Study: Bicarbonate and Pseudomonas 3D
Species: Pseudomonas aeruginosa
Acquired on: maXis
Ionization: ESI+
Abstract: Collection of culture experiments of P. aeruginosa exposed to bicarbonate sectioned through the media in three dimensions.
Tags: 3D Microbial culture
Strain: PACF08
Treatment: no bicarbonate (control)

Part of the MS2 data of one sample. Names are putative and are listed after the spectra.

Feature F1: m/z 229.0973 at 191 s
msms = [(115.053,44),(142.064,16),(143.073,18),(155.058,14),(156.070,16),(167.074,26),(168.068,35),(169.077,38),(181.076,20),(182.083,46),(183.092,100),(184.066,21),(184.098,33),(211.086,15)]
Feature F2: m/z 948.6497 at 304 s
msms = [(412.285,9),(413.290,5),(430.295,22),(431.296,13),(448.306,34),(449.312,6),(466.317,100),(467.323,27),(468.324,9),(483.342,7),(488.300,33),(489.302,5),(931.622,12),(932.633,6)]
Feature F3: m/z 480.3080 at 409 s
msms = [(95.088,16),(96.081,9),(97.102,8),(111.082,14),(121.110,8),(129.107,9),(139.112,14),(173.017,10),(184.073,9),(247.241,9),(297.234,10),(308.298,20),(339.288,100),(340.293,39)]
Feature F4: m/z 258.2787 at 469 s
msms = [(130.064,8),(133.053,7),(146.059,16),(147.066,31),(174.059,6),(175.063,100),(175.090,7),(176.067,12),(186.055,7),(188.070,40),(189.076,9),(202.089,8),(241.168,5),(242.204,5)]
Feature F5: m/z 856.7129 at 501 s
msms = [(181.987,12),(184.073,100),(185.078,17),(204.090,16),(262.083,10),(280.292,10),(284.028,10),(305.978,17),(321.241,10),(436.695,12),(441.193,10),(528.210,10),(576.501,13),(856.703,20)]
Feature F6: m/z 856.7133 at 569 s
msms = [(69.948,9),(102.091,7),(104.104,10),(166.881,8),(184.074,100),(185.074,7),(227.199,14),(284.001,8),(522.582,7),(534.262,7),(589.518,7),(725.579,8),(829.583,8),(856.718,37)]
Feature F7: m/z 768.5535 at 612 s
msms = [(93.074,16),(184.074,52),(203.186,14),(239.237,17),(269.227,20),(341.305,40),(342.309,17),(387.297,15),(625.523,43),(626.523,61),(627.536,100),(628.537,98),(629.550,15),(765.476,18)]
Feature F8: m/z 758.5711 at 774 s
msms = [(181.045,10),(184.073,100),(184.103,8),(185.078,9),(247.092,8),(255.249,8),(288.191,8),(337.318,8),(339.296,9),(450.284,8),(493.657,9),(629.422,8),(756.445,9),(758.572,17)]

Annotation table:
F1 (229.0973): C13H13N2O2+; most likely C13H12N2O2 as [M+H]+. No structure assigned. Estimated probability 0.92.
Fragment ions: m/z 115.053 C9H7+; m/z 142.064 C10H8N+; m/z 143.073 C10H9N+•; m/z 167.074 C12H9N+•; m/z 168.068 C11H8N2+•; m/z 181.076 C12H9N2+; m/z 182.083 C12H10N2+•; m/z 183.092 C12H11N2+; m/z 184.098 C12H12N2+•; m/z 211.086 C13H11N2O+
Structure candidates for C13H12N2O2 [M+H]+, most likely first: 1,4,5,10-tetrahydrophenazine-1-carboxylic acid, O=C(O)C1C=CCC2=C1Nc1ccccc1N2 (0.19); 4-[(2-methyl-3-pyridinyl)amino]benzoic acid, Cc1ncccc1Nc1ccc(C(=O)O)cc1 (0.03); not listed (0.78)
F2 (948.6497): Composition C52H90N3O12+; not identified further. Another ion of the same compound would help confirm this. Estimated probability 0.94.
Fragment ions: m/z 412.285 C26H38NO3+; m/z 413.290 C23H41O6+; m/z 430.295 C26H40NO4+; m/z 448.306 C26H42NO5+; m/z 483.342 C26H47N2O6+; m/z 488.300 C28H42NO6+; m/z 931.622 C52H87N2O12+
F3 (480.3080): Composition C23H47NO7P+; not identified further. Class: Glycerophospholipids.
Fragment ions: m/z 96.081 C6H10N+; m/z 97.102 C7H13+; m/z 139.112 C9H15O+; m/z 184.073 C5H15NO4P+; m/z 247.241 C18H31+; m/z 339.288 C21H39O3+
F4 (258.2787): Unassigned.
F5 (856.7129): Lipid: PC O-42:2 (C50H98NO7P, [M+H]+).
Fragment ions: m/z 184.073 C5H15NO4P+; m/z 262.083 C10H17NO5P+; m/z 321.241 C20H33O3+; m/z 576.501 C36H66NO4+
F6 (856.7133): Lipid: PC O-42:2 (C50H98NO7P, [M+H]+).
Fragment ions: m/z 102.091 C5H12NO+; m/z 184.074 C5H15NO4P+; m/z 227.199 C14H27O2+; m/z 589.518 C38H69O4+; m/z 725.579 C43H82O6P+; m/z 856.718 C50H99NO7P+ (precursor)
F7 (768.5535): Composition C43H79NO8P+; not identified further. Class: Glycerophospholipids.
Fragment ions: m/z 239.237 C16H31O+; m/z 269.227 C20H29+; m/z 341.305 C21H41O3+; m/z 625.523 C41H69O4+; m/z 626.523 C37H73NO4P+; m/z 627.536 C41H71O4+; m/z 628.537 C37H75NO4P+; m/z 629.550 C41H73O4+
F8 (758.5711): C42H81NO8P+; most likely C42H80NO8P as [M+H]+. No structure assigned. Class: Glycerophospholipids. Estimated probability 0.98.
Fragment ions: m/z 184.073 C5H15NO4P+; m/z 247.092 C7H20O7P+; m/z 758.572 C42H81NO8P+ (precursor)
